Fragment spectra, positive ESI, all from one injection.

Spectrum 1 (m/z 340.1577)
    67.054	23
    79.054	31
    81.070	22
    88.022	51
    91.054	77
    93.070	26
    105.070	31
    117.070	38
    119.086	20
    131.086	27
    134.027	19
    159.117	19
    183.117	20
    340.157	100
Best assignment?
Fragments: 117.070 C9H9+, 91.054 C7H7+, 88.022 C3H6NS+, 79.054 C6H7+. The ion is C17H26NO4S+. (p = 0.91). Eluted at 151 s.

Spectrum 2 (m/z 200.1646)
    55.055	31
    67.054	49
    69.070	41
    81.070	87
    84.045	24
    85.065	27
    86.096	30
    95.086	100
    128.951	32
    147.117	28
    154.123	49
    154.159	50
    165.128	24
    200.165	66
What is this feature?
Ion formula probably C11H22NO2+. (p = 0.80). Eluted at 152 s.

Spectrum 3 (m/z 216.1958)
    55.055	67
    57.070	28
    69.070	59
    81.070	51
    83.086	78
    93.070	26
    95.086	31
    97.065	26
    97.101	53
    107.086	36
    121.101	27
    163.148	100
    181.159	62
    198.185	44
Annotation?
Peaks explained: 163.148 C12H19+, 83.086 C6H11+, 55.055 C4H7+. The ion is C12H26NO2+. (p = 1.00). Eluted at 152 s.

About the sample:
Organism or sample type: Mus musculus
Mass spectrometer: Q Exactive
This injection: distance from anus: 15 cm; time: 89 days post infection; method: C8 reverse phase, positive mode, Q Exactive ddMS2; material: small intestine tissue; health: Chagas disease; setting: ileum; treatment: Trypanosoma cruzi infection
Study: Mice GIMap Small-Intestine Positive
